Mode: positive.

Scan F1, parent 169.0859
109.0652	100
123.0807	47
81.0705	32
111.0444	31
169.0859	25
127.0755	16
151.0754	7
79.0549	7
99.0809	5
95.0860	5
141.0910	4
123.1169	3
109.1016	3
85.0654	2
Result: Composition C9H13O3+; not identified further. Estimated probability 1.00. Retention time: 402 s.
Annotated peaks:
  169.0859: precursor
  151.0754: C9H11O2+
  127.0755: C7H11O2+
  111.0444: C6H7O2+
  109.0652: C7H9O+
  99.0809: C6H11O+
  95.0860: C7H11+
  81.0705: C6H9+
  79.0549: C6H7+

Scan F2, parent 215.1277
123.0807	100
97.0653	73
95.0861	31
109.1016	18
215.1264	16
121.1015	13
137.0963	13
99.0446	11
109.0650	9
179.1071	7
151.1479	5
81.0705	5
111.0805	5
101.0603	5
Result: Composition C11H19O4+; not identified further. Estimated probability 0.96. Retention time: 403 s.
Annotated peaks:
  215.1264: precursor
  179.1071: C11H15O2+
  111.0805: C7H11O+
  109.1016: C8H13+
  109.0650: C7H9O+
  101.0603: C5H9O2+
  99.0446: C5H7O2+
  97.0653: C6H9O+
  95.0861: C7H11+
  81.0705: C6H9+

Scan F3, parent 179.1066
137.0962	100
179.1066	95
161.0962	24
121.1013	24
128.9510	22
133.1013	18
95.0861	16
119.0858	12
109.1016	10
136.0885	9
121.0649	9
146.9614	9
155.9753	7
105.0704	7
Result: Composition C11H15O2+; not identified further. Estimated probability 1.00. Retention time: 404 s.
Annotated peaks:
  179.1066: precursor
  161.0962: C11H13O+
  133.1013: C10H13+
  121.0649: C8H9O+
  119.0858: C9H11+
  109.1016: C8H13+
  105.0704: C8H9+
  95.0861: C7H11+

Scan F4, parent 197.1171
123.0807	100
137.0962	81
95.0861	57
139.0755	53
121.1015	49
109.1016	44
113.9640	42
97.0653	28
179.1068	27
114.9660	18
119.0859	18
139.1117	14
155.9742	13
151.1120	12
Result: Composition C11H17O3+; not identified further. Estimated probability 1.00. Retention time: 404 s.
Annotated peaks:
  179.1068: C11H15O2+
  151.1120: C10H15O+
  139.1117: C9H15O+
  139.0755: C8H11O2+
  119.0859: C9H11+
  109.1016: C8H13+
  97.0653: C6H9O+
  95.0861: C7H11+

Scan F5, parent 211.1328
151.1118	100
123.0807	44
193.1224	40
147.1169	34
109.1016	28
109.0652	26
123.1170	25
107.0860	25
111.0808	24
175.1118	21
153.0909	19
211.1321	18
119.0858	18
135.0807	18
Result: Ion C12H19O3+, likely [M+H]+ of C12H18O3; structure open. Estimated probability 0.84. Retention time: 405 s.
Annotated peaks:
  211.1321: precursor
  193.1224: C12H17O2+
  175.1118: C12H15O+
  153.0909: C9H13O2+
  151.1118: C10H15O+
  147.1169: C11H15+
  135.0807: C9H11O+
  119.0858: C9H11+
  111.0808: C7H11O+
  109.1016: C8H13+
  109.0652: C7H9O+
  107.0860: C8H11+

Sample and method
Acquired on: Q Exactive
This injection: method: C18 reverse phase, ESI positive, Q Exactive, microflow; run type: blank
Dataset: 09182020 Mouse diet study microflow
Repository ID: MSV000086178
